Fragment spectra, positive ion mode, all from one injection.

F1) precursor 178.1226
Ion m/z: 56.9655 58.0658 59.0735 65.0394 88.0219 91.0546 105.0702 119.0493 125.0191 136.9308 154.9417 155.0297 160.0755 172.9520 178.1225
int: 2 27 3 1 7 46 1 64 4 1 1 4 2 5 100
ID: Ion formula C11H16NO+; adduct and structure open. (p = 1.00). Elutes at 4.5 min.
Possible structures for C11H16NO [M]+ (probability): (3-formylphenyl)methyl-trimethylazanium, C[N+](C)(C)Cc1cccc(C=O)c1, p=34%; (2-formylphenyl)methyl-trimethylazanium, C[N+](C)(C)Cc1ccccc1C=O, p=27%; trimethyl(phenacyl)azanium, C[N+](C)(C)CC(=O)c1ccccc1, p=16%; (4-formylphenyl)methyl-trimethylazanium, C[N+](C)(C)Cc1ccc(C=O)cc1, p=4%; something else, p=19%
Peak formulas, by exact mass: 58.0658 = C3H8N+; 91.0546 = C7H7+ (C4H9NO lost); 119.0493 = C8H7O+ (C3H9N lost); 178.1225 = precursor

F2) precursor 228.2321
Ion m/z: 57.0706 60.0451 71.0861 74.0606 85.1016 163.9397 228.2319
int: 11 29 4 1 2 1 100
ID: Ion C14H30NO+, likely [M+H]+ of C14H29NO; structure open. (p = 0.94). Elutes at 3.4 min.
Possible structures for C14H29NO [M+H]+ (probability): N-dodecylacetamide, CCCCCCCCCCCCNC(C)=O, p=48%; something else, p=52%
Peak formulas, by exact mass: 57.0706 = C4H9+; 60.0451 = C2H6NO+; 71.0861 = C5H11+; 85.1016 = C6H13+; 228.2319 = precursor

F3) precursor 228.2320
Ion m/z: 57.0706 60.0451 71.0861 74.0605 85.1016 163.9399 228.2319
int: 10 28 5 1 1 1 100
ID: Ion C14H30NO+, likely [M+H]+ of C14H29NO; structure open. (p = 0.94). Elutes at 4.1 min.
Possible structures for C14H29NO [M+H]+ (probability): N-dodecylacetamide, CCCCCCCCCCCCNC(C)=O, p=48%; something else, p=52%
Peak formulas, by exact mass: 57.0706 = C4H9+; 60.0451 = C2H6NO+; 71.0861 = C5H11+; 85.1016 = C6H13+; 228.2319 = precursor

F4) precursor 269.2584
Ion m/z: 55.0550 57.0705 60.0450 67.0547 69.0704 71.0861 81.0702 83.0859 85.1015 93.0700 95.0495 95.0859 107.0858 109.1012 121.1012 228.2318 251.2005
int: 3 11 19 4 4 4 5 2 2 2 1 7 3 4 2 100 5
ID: Ion formula C16H33N2O+; adduct and structure open. Another ion of the same compound would help confirm this. (p = 0.97). Elutes at 4.4 min.
Peak formulas, by exact mass: 57.0705 = C4H9+; 60.0450 = C2H6NO+; 67.0547 = C5H7+; 71.0861 = C5H11+; 81.0702 = C6H9+; 95.0859 = C7H11+; 228.2318 = C14H30NO+ (C2H3N lost)

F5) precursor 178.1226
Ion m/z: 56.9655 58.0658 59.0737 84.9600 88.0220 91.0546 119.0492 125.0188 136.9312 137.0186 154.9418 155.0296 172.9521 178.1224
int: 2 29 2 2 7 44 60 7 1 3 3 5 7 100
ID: Ion formula C11H16NO+; adduct and structure open. (p = 1.00). Elutes at 3.7 min.
Possible structures for C11H16NO [M]+ (probability): (3-formylphenyl)methyl-trimethylazanium, C[N+](C)(C)Cc1cccc(C=O)c1, p=34%; (2-formylphenyl)methyl-trimethylazanium, C[N+](C)(C)Cc1ccccc1C=O, p=27%; trimethyl(phenacyl)azanium, C[N+](C)(C)CC(=O)c1ccccc1, p=16%; (4-formylphenyl)methyl-trimethylazanium, C[N+](C)(C)Cc1ccc(C=O)cc1, p=4%; something else, p=19%
Peak formulas, by exact mass: 58.0658 = C3H8N+; 91.0546 = C7H7+ (C4H9NO lost); 119.0492 = C8H7O+ (C3H9N lost); 178.1224 = precursor

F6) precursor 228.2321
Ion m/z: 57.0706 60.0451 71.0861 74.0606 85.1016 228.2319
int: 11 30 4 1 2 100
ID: Ion C14H30NO+, likely [M+H]+ of C14H29NO; structure open. (p = 0.93). Elutes at 3.9 min.
Possible structures for C14H29NO [M+H]+ (probability): N-dodecylacetamide, CCCCCCCCCCCCNC(C)=O, p=48%; something else, p=52%
Peak formulas, by exact mass: 57.0706 = C4H9+; 60.0451 = C2H6NO+; 71.0861 = C5H11+; 85.1016 = C6H13+; 228.2319 = precursor

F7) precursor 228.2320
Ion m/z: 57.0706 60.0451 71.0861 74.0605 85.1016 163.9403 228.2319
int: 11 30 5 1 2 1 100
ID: Ion C14H30NO+, likely [M+H]+ of C14H29NO; structure open. (p = 0.94). Elutes at 4.3 min.
Possible structures for C14H29NO [M+H]+ (probability): N-dodecylacetamide, CCCCCCCCCCCCNC(C)=O, p=48%; something else, p=52%
Peak formulas, by exact mass: 57.0706 = C4H9+; 60.0451 = C2H6NO+; 71.0861 = C5H11+; 85.1016 = C6H13+; 228.2319 = precursor

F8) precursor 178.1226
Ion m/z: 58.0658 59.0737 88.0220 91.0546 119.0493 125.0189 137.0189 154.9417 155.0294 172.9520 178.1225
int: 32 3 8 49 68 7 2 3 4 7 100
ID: Ion formula C11H16NO+; adduct and structure open. (p = 1.00). Elutes at 4.2 min.
Possible structures for C11H16NO [M]+ (probability): (3-formylphenyl)methyl-trimethylazanium, C[N+](C)(C)Cc1cccc(C=O)c1, p=34%; (2-formylphenyl)methyl-trimethylazanium, C[N+](C)(C)Cc1ccccc1C=O, p=27%; trimethyl(phenacyl)azanium, C[N+](C)(C)CC(=O)c1ccccc1, p=16%; (4-formylphenyl)methyl-trimethylazanium, C[N+](C)(C)Cc1ccc(C=O)cc1, p=4%; something else, p=19%
Peak formulas, by exact mass: 58.0658 = C3H8N+; 91.0546 = C7H7+ (C4H9NO lost); 119.0493 = C8H7O+ (C3H9N lost); 178.1225 = precursor

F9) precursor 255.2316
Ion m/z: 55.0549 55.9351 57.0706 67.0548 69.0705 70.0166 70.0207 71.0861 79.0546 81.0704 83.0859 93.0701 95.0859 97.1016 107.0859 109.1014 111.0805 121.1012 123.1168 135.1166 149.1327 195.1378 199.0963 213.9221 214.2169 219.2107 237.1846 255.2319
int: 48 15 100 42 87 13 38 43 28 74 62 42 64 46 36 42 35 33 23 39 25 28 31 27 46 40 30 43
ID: Ion formula C16H31O2+; adduct and structure open. (p = 1.00). Elutes at 3.5 min.
Peak formulas, by exact mass: 55.0549 = C4H7+; 57.0706 = C4H9+; 67.0548 = C5H7+; 69.0705 = C5H9+; 71.0861 = C5H11+; 79.0546 = C6H7+; 81.0704 = C6H9+; 83.0859 = C6H11+; 93.0701 = C7H9+; 95.0859 = C7H11+; 97.1016 = C7H13+; 107.0859 = C8H11+; 109.1014 = C8H13+; 111.0805 = C7H11O+; 121.1012 = C9H13+; 123.1168 = C9H15+; 135.1166 = C10H15+; 219.2107 = C16H27+ (2 H2O lost); 255.2319 = precursor

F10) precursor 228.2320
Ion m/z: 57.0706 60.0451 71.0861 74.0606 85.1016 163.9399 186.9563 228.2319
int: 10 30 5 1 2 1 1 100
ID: Ion formula C14H30NO+; adduct and structure open. (p = 1.00). Elutes at 4.4 min.
Peak formulas, by exact mass: 57.0706 = C4H9+; 60.0451 = C2H6NO+; 71.0861 = C5H11+; 85.1016 = C6H13+; 228.2319 = precursor

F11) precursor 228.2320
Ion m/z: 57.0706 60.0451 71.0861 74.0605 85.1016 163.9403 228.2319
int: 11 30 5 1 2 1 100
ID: Ion C14H30NO+, likely [M+H]+ of C14H29NO; structure open. (p = 0.94). Elutes at 3.6 min.
Possible structures for C14H29NO [M+H]+ (probability): N-dodecylacetamide, CCCCCCCCCCCCNC(C)=O, p=48%; something else, p=52%
Peak formulas, by exact mass: 57.0706 = C4H9+; 60.0451 = C2H6NO+; 71.0861 = C5H11+; 85.1016 = C6H13+; 228.2319 = precursor

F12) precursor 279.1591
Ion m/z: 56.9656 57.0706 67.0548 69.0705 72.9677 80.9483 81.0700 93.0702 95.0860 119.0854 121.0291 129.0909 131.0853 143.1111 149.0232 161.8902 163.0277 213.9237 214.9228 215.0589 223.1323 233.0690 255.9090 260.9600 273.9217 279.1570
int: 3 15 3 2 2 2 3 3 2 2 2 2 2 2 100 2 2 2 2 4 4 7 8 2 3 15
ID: Ion C16H23O4+, likely [M+H]+ of C16H22O4; structure open. Class: Benzene and substituted derivatives. (p = 0.90). Elutes at 3.6 min.
Possible structures for C16H22O4 [M+H]+ (probability): Dibutyl phthalate, CCCCOC(=O)c1ccccc1C(=O)OCCCC, p=30%; O=C1CCC2(CC1)OOC1(O2)C2CC3CC(C2)CC1C3, p=30%; Diisobutyl phthalate, CC(C)COC(=O)c1ccccc1C(=O)OCC(C)C, p=9%; something else, p=31%
Peak formulas, by exact mass: 57.0706 = C4H9+; 149.0232 = C8H5O3+; 279.1570 = precursor

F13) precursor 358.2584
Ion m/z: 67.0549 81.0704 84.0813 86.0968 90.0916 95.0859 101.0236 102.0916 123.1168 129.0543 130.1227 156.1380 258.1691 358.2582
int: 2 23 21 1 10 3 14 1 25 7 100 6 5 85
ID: Ion C19H36NO5+, likely [M+H]+ of C19H35NO5; structure open. Class: Fatty Acyls. (p = 0.83). Elutes at 3.9 min.
Peak formulas, by exact mass: 81.0704 = C6H9+; 84.0813 = C5H10N+; 90.0916 = C4H12NO+; 101.0236 = C4H5O3+; 123.1168 = C9H15+; 129.0543 = C6H9O3+; 130.1227 = C7H16NO+; 156.1380 = C9H18NO+; 358.2582 = precursor

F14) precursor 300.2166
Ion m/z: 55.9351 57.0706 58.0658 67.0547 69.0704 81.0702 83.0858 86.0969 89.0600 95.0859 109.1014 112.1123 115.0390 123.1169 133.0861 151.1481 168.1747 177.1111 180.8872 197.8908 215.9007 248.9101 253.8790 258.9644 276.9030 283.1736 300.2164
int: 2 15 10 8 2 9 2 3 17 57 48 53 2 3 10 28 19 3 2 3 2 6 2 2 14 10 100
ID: Ion formula C16H30NO4+; adduct and structure open. (p = 0.99). Elutes at 3.5 min.
Peak formulas, by exact mass: 57.0706 = C4H9+; 58.0658 = C3H8N+; 67.0547 = C5H7+; 81.0702 = C6H9+; 86.0969 = C5H12N+; 95.0859 = C7H11+; 109.1014 = C8H13+; 112.1123 = C7H14N+; 123.1169 = C9H15+; 151.1481 = C11H19+; 168.1747 = C11H22N+; 300.2164 = precursor

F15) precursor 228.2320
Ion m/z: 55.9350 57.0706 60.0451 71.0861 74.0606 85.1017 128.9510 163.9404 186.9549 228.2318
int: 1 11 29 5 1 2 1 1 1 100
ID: Ion formula C14H30NO+; adduct and structure open. (p = 1.00). Elutes at 4.6 min.
Peak formulas, by exact mass: 57.0706 = C4H9+; 60.0451 = C2H6NO+; 71.0861 = C5H11+; 85.1017 = C6H13+; 228.2318 = precursor

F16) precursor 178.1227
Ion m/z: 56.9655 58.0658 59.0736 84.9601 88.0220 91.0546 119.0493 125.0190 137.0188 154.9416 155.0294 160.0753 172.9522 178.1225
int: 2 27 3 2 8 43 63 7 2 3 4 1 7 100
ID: Ion formula C11H16NO+; adduct and structure open. (p = 1.00). Elutes at 3.8 min.
Possible structures for C11H16NO [M]+ (probability): (3-formylphenyl)methyl-trimethylazanium, C[N+](C)(C)Cc1cccc(C=O)c1, p=34%; (2-formylphenyl)methyl-trimethylazanium, C[N+](C)(C)Cc1ccccc1C=O, p=27%; trimethyl(phenacyl)azanium, C[N+](C)(C)CC(=O)c1ccccc1, p=16%; (4-formylphenyl)methyl-trimethylazanium, C[N+](C)(C)Cc1ccc(C=O)cc1, p=4%; something else, p=19%
Peak formulas, by exact mass: 58.0658 = C3H8N+; 91.0546 = C7H7+ (C4H9NO lost); 119.0493 = C8H7O+ (C3H9N lost); 178.1225 = precursor

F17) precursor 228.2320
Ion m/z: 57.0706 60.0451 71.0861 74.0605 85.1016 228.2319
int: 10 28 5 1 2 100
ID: Ion C14H30NO+, likely [M+H]+ of C14H29NO; structure open. (p = 0.93). Elutes at 3.8 min.
Possible structures for C14H29NO [M+H]+ (probability): N-dodecylacetamide, CCCCCCCCCCCCNC(C)=O, p=48%; something else, p=52%
Peak formulas, by exact mass: 57.0706 = C4H9+; 60.0451 = C2H6NO+; 71.0861 = C5H11+; 85.1016 = C6H13+; 228.2319 = precursor

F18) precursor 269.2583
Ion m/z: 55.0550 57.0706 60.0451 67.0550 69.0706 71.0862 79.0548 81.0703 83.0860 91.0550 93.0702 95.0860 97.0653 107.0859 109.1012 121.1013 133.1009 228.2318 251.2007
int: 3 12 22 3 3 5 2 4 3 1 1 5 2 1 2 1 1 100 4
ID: Ion formula C16H33N2O+; adduct and structure open. Another ion of the same compound would help confirm this. (p = 0.95). Elutes at 4.6 min.
Peak formulas, by exact mass: 57.0706 = C4H9+; 60.0451 = C2H6NO+; 71.0862 = C5H11+; 81.0703 = C6H9+; 95.0860 = C7H11+; 228.2318 = C14H30NO+ (C2H3N lost)

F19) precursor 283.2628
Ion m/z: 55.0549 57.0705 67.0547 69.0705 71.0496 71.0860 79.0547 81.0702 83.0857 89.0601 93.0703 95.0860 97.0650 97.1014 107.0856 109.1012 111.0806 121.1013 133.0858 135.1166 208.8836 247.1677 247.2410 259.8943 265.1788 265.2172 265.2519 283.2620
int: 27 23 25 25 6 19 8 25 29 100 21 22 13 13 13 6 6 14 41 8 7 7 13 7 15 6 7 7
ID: Ion formula C18H35O2+; adduct and structure open. (p = 1.00). Elutes at 4.6 min.
Peak formulas, by exact mass: 55.0549 = C4H7+; 57.0705 = C4H9+; 67.0547 = C5H7+; 69.0705 = C5H9+; 71.0496 = C4H7O+; 71.0860 = C5H11+; 79.0547 = C6H7+; 81.0702 = C6H9+; 83.0857 = C6H11+; 93.0703 = C7H9+; 95.0860 = C7H11+; 97.0650 = C6H9O+; 97.1014 = C7H13+; 107.0856 = C8H11+; 109.1012 = C8H13+; 111.0806 = C7H11O+; 121.1013 = C9H13+; 135.1166 = C10H15+; 283.2620 = precursor

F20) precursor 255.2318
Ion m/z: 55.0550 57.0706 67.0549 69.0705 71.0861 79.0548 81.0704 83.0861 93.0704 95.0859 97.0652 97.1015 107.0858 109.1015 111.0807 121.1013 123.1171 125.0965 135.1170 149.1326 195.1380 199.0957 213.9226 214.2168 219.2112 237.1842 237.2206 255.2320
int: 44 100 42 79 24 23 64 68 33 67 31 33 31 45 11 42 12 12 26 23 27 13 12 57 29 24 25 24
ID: Ion formula C16H31O2+; adduct and structure open. (p = 1.00). Elutes at 3.9 min.
Peak formulas, by exact mass: 55.0550 = C4H7+; 57.0706 = C4H9+; 67.0549 = C5H7+; 69.0705 = C5H9+; 71.0861 = C5H11+; 79.0548 = C6H7+; 81.0704 = C6H9+; 83.0861 = C6H11+; 93.0704 = C7H9+; 95.0859 = C7H11+; 97.0652 = C6H9O+; 97.1015 = C7H13+; 107.0858 = C8H11+; 109.1015 = C8H13+; 111.0807 = C7H11O+; 121.1013 = C9H13+; 123.1171 = C9H15+; 125.0965 = C8H13O+; 135.1170 = C10H15+; 219.2112 = C16H27+ (2 H2O lost); 255.2320 = precursor

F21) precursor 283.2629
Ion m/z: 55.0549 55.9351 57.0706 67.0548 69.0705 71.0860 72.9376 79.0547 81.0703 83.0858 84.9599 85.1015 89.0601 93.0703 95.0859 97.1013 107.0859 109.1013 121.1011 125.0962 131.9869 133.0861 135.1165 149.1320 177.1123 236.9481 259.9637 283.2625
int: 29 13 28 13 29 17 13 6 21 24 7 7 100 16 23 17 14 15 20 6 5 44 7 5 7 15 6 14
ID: Ion formula C18H35O2+; adduct and structure open. (p = 1.00). Elutes at 3.9 min.
Peak formulas, by exact mass: 55.0549 = C4H7+; 57.0706 = C4H9+; 67.0548 = C5H7+; 69.0705 = C5H9+; 71.0860 = C5H11+; 79.0547 = C6H7+; 81.0703 = C6H9+; 83.0858 = C6H11+; 85.1015 = C6H13+; 93.0703 = C7H9+; 95.0859 = C7H11+; 97.1013 = C7H13+; 107.0859 = C8H11+; 109.1013 = C8H13+; 121.1011 = C9H13+; 125.0962 = C8H13O+; 135.1165 = C10H15+; 149.1320 = C11H17+; 283.2625 = precursor

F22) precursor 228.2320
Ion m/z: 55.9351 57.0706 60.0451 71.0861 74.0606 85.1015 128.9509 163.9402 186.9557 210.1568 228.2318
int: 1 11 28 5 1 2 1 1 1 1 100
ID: Ion formula C14H30NO+; adduct and structure open. (p = 1.00). Elutes at 4.8 min.
Peak formulas, by exact mass: 57.0706 = C4H9+; 60.0451 = C2H6NO+; 71.0861 = C5H11+; 85.1015 = C6H13+; 228.2318 = precursor

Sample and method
MS platform: Q Exactive
Study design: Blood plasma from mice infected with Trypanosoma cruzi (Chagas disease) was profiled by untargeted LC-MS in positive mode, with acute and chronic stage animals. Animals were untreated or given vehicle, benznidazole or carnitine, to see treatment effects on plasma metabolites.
Run type: blank
Method: polar C18, positive mode, Q Exactive
Project: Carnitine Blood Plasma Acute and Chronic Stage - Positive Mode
